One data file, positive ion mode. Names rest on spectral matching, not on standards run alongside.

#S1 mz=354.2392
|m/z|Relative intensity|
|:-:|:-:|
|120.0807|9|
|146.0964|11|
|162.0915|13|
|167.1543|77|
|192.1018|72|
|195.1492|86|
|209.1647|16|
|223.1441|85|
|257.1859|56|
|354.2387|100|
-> Peaks explained: 223.1441 C12H19N2O2+, 195.1492 C11H19N2O+, 167.1543 C10H19N2+. Likely formula C18H31N3O4 ([M+H]+, ion C18H32N3O4+). Confidence 0.90. tR 189 s.

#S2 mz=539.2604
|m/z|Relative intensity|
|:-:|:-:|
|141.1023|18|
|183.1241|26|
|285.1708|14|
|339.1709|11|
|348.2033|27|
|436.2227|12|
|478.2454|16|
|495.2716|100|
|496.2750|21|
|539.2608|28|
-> Fragments: 495.2716 C26H35N6O4+, 348.2033 C17H26N5O3+. Likely formula C27H34N6O6 ([M+H]+, ion C27H35N6O6+). Class: Carboxylic acids and derivatives. Confidence 0.95. tR 220 s.

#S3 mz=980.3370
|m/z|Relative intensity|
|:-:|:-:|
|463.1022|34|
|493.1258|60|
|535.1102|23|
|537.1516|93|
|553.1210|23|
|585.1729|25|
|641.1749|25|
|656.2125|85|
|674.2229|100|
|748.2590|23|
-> Unassigned. tR 227 s.

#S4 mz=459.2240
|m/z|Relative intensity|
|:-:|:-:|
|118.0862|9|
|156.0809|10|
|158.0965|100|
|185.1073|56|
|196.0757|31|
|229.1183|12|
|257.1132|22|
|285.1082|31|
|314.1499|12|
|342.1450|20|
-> Likely formula C23H30N4O6 ([M+H]+, ion C23H31N4O6+). Class: Carboxylic acids and derivatives. Confidence 1.00. tR 195 s.

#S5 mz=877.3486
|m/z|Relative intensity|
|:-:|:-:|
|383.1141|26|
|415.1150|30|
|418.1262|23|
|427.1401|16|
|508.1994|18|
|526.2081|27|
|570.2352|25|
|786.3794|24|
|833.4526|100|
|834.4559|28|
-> Not annotated. tR 230 s.

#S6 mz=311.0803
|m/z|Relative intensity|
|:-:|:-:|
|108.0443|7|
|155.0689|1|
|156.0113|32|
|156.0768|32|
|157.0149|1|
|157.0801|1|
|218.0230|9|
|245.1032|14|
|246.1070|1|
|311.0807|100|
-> Fragments: 245.1032 C12H13N4O2+, 218.0230 C6H8N3O4S+, 156.0768 C6H10N3O2+, 156.0113 C6H6NO2S+, 108.0443 C6H6NO+. Neutral formula C12H14N4O4S ([M+H]+); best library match Sulfadimethoxine, SMILES COc1cc(NS(=O)(=O)c2ccc(N)cc2)nc(OC)n1. Belongs to Benzenoids / Benzene and substituted derivatives. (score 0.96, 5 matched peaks). tR 235 s.

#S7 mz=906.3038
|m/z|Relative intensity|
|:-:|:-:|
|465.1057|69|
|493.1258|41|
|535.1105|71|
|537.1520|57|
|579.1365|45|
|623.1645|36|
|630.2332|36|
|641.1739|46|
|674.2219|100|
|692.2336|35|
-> Not annotated. tR 256 s.

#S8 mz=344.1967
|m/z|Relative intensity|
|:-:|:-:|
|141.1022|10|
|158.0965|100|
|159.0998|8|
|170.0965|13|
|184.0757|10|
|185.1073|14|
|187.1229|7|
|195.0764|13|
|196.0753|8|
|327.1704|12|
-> Fragments: 327.1704 C19H23N2O3+, 195.0764 C9H11N2O3+, 185.1073 C12H13N2+, 170.0965 C12H12N+, 158.0965 C11H12N+, 141.1022 C7H13N2O+. Likely formula C19H25N3O3 ([M+H]+, ion C19H26N3O3+). Class: Carboxylic acids and derivatives. Confidence 1.00. tR 198 s.
Candidates for C19H25N3O3 [M+H]+, with the chance of each: CCC(C)C(NC(=O)C1Cc2c([nH]c3ccccc23)C(C)N1)C(=O)O (in silico), p=0.11 | CC(C)CC(NC(=O)C1Cc2c([nH]c3ccccc23)C(C)N1)C(=O)O (in silico), p=0.03 | none of these, p=0.86

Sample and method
Source: Paraburkholderia sp. GV073
MS platform: Q Exactive
Sample metadata: extract: methanol-water (1:1); strain: Paraburkholderia sp. GV073; method: C18 reverse phase, positive mode, Q Exactive; medium: R2A; material: culture supernatant
Data set: Populus trees 153 microbial isolates
